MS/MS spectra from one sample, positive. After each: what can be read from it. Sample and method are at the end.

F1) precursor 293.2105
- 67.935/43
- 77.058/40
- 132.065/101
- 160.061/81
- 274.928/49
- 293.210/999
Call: No annotation. RT 6.1 min.

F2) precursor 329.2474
- 81.070/87 = C6H9+
- 91.054/78 = C7H7+
- 93.070/95 = C7H9+
- 107.086/104 = C8H11+
- 119.085/122 = C9H11+
- 133.101/85 = C10H13+
- 135.117/91 = C10H15+
- 145.101/85 = C11H13+
- 173.133/91 = C13H17+
- 329.247/999 = C22H33O2+ precursor
Call: The ion is C22H33O2+. Likely class: Fatty Acyls. RT 7.7 min.

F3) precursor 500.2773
- 62.060/999 = C2H8NO+
- 67.055/288 = C5H7+
- 79.054/175 = C6H7+
- 81.070/206 = C6H9+
- 91.054/274 = C7H7+
- 93.070/330 = C7H9+
- 107.085/217 = C8H11+
- 119.085/207 = C9H11+
- 131.085/266 = C10H11+
- 359.258/813 = C23H35O3+
Call: Fragments are those of a lysophosphatidylethanolamine. Mass fits LPE 20:5, C25H42NO7P, as [M+H]+. The chain is known only by its carbons and double bonds. RT 5.7 min.

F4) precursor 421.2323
- 80.948/53
- 114.896/55
- 126.860/48
- 146.982/714 = C2H5NaO4P+
- 211.043/67
- 221.055/117 = C6H15NaO5P+
- 321.143/447 = C12H27NaO6P+
- 414.456/54
- 421.232/999 = C18H39NaO7P+ precursor
Call: Likely formula C18H39O7P ([M+Na]+, ion C18H39NaO7P+). Likely class: Organic phosphoric acids and derivatives. RT 6.5 min.
Chance of each structure for C18H39O7P [M+Na]+: Tri(butoxyethyl)phosphate, CCCCOCCOP(=O)(OCCOCCCC)OCCOCCCC 0.17; other 0.83

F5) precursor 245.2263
- 81.070/121 = C6H9+
- 95.085/119 = C7H11+
- 119.085/117 = C9H11+
- 121.101/230 = C9H13+
- 133.101/345 = C10H13+
- 147.117/224 = C11H15+ loss of C7H14
- 161.133/222 = C12H17+ loss of C6H12
- 163.148/100 = C12H19+ loss of C6H10
- 175.148/186 = C13H19+ loss of C5H10
- 245.226/999 = C18H29+ precursor
Call: The ion is C18H29+. RT 6.9 min.

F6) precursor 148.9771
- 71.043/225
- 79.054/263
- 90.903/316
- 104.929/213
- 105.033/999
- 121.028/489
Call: No confident match or formula. RT 6.2 min.

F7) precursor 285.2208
- 129.070/281 = C10H9+
- 131.086/135 = C10H11+
- 145.101/119 = C11H13+
- 157.101/152 = C12H13+
- 171.117/109 = C13H15+
- 183.117/150 = C14H15+
- 201.127/121 = C14H17O+ loss of C6H12
- 241.195/108 = C18H25+ loss of C2H4O
- 267.210/124 = C20H27+ loss of H2O
- 285.220/999 = C20H29O+ precursor
Call: The ion is C20H29O+. RT 6.6 min.

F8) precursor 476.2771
- 62.060/448 = C2H8NO+
- 67.055/72 = C5H7+
- 69.070/49 = C5H9+
- 79.054/52 = C6H7+
- 81.070/236 = C6H9+
- 93.070/214 = C7H9+
- 95.086/242 = C7H11+
- 173.132/53 = C13H17+
- 304.263/99 = C20H34NO+
- 335.258/999 = C21H35O3+
Call: LPE 18:3, C23H42NO7P, [M+H]+; lysophosphatidylethanolamine by its class-specific fragments. The chain is known only by its carbons and double bonds. RT 5.7 min.

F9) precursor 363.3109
- 52.001/41
- 57.070/129 = C4H9+
- 71.086/111 = C5H11+
- 85.101/92 = C6H13+
- 89.060/999
- 122.134/56
- 133.086/261
- 168.990/54
- 182.015/61
- 195.122/90
Call: [M+H]+ of C20H42O5. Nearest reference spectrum 3,6,9,12-Tetraoxatetracosan-1-ol, CCCCCCCCCCCCOCCOCCOCCOCCO; the fit is partial, so an isomer is as likely. The spectrum does not place double bonds or branches. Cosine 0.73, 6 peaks. RT 7.1 min.

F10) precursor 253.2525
- 57.070/243 = C4H9+
- 67.055/106 = C5H7+
- 69.070/106 = C5H9+
- 71.049/412 = C4H7O+
- 71.086/216 = C5H11+
- 81.070/251 = C6H9+
- 83.086/71 = C6H11+
- 95.086/359 = C7H11+
- 109.101/242 = C8H13+
- 253.252/999 = C17H33O+ precursor
Call: The ion is C17H33O+. RT 7.6 min.

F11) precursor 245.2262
- 81.070/80 = C6H9+
- 91.054/78 = C7H7+
- 93.070/156 = C7H9+
- 95.085/170 = C7H11+
- 121.101/167 = C9H13+
- 133.101/250 = C10H13+
- 147.116/126 = C11H15+ loss of C7H14
- 161.132/314 = C12H17+ loss of C6H12
- 175.148/184 = C13H19+ loss of C5H10
- 245.226/999 = C18H29+ precursor
Call: The ion is C18H29+. RT 7.4 min.

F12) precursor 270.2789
- 57.070/215 = C4H9+
- 65.907/49
- 71.086/173 = C5H11+
- 156.006/42
- 158.154/267 = C9H20NO+
- 263.981/48
- 270.279/999 = C17H36NO+ precursor
Call: Likely formula C17H35NO ([M+H]+, ion C17H36NO+). RT 7.9 min.
Chance of each structure for C17H35NO [M+H]+: N,N-bis(2-ethylhexyl)formamide, CCCCC(CC)CN(C=O)CC(CC)CCCC 0.28; N,N-dioctylformamide, CCCCCCCCN(C=O)CCCCCCCC 0.06; N-octylnonanamide, CCCCCCCCNC(=O)CCCCCCCC 0.04; other 0.62

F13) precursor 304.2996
- 58.066/63 = C3H8N+
- 67.998/26
- 90.977/42
- 91.054/572 = C7H7+
- 106.891/29
- 136.956/27
- 151.161/28
- 157.087/26
- 212.237/260 = C14H30N+ loss of C7H8
- 304.299/999 = C21H38N+ precursor
Call: [M]+ of C21H38N: Benzododecinium, CCCCCCCCCCCC[N+](C)(C)Cc1ccccc1, or an isomer much like it. Likely class: Benzene and substituted derivatives. RT 6.2 min.
Chance of each structure for C21H38N [M]+: Benzododecinium, CCCCCCCCCCCC[N+](C)(C)Cc1ccccc1 0.95; other 0.05

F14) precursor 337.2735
- 55.055/231 = C4H7+
- 57.034/135 = C3H5O+
- 67.055/792 = C5H7+
- 69.070/596 = C5H9+
- 81.070/948 = C6H9+
- 83.086/298 = C6H11+
- 91.054/140 = C7H7+
- 95.085/734 = C7H11+
- 121.100/128 = C9H13+
- 337.274/999 = C21H37O3+ precursor
Call: The ion is C21H37O3+. RT 5.7 min.

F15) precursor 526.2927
- 67.055/314 = C5H7+
- 79.054/216 = C6H7+
- 81.070/229 = C6H9+
- 91.054/267 = C7H7+
- 93.070/281 = C7H9+
- 95.085/165 = C7H11+
- 105.070/201 = C8H9+
- 107.085/154 = C8H11+
- 385.273/999 = C25H37O3+
- 386.274/163
Call: Fragments are those of a lysophosphatidylethanolamine. Mass fits LPE 22:6, C27H44NO7P, as [M+H]+. Double-bond position and branching are not determined. RT 5.9 min.

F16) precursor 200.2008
- 57.070/62 = C4H9+
- 71.086/23 = C5H11+
- 74.060/26 = C3H8NO+
- 74.096/66 = C4H12N+
- 88.076/185 = C4H10NO+
- 100.076/15 = C5H10NO+
- 102.091/103 = C5H12NO+ loss of C7H14
- 116.107/32 = C6H14NO+ loss of C6H12
- 165.127/15
- 200.201/999 = C12H26NO+ precursor
Call: Likely formula C12H25NO ([M+H]+, ion C12H26NO+). RT 6.0 min.
Chance of each structure for C12H25NO [M+H]+: Dodecanamide, CCCCCCCCCCCC(N)=O 0.38; N,N-Dimethyldecanamide, CCCCCCCCCC(=O)N(C)C 0.06; other 0.56

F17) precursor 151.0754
- 79.055/67 = C6H7+ loss of C3H4O2
- 81.070/46 = C6H9+ loss of C3H2O2
- 95.085/42 = C7H11+ loss of C2O2
- 105.070/999 = C8H9+ loss of CH2O2
- 106.073/45
- 107.085/50 = C8H11+ loss of CO2
- 123.080/48 = C8H11O+ loss of CO
- 133.065/495 = C9H9O+ loss of H2O
- 151.075/724 = C9H11O2+ precursor
Call: Likely formula C9H10O2 ([M+H]+, ion C9H11O2+). RT 6.1 min.
Chance of each structure for C9H10O2 [M+H]+: Hydrocinnamic acid, O=C(O)CCc1ccccc1 0.30; CC(=O)c1cc(C)ccc1O 0.05; other 0.65

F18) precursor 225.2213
- 57.070/250 = C4H9+
- 67.054/72 = C5H7+
- 69.070/194 = C5H9+
- 71.049/385 = C4H7O+
- 71.086/91 = C5H11+
- 81.070/236 = C6H9+
- 83.086/99 = C6H11+
- 95.085/383 = C7H11+
- 109.101/176 = C8H13+
- 225.221/999 = C15H29O+ precursor
Call: The ion is C15H29O+. RT 6.9 min.

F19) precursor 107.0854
- 56.965/65
- 65.039/119 = C5H5+ loss of C3H6
- 79.054/162 = C6H7+ loss of C2H4
- 91.054/947 = C7H7+ loss of CH4
- 105.070/375
- 107.085/999 = C8H11+ precursor
Call: The ion is C8H11+. RT 5.6 min.

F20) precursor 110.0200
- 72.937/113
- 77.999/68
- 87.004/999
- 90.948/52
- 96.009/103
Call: Not annotated. RT 6.0 min.

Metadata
Organism or sample type: Mus musculus
Mass spectrometer: Q Exactive
Run details: material: blood plasma; latitude and longitude as deposited: 40.10 N, 107.25 W; time: day 64; method: C18 reverse phase, positive mode, Q Exactive; treatment: heat-killed Mycobacterium vaccae immunization; setting: chronic disruption of rhythms; strain: C57BL/6N; social defeat: no (home cage control)
Title: ONR Primary - plasma
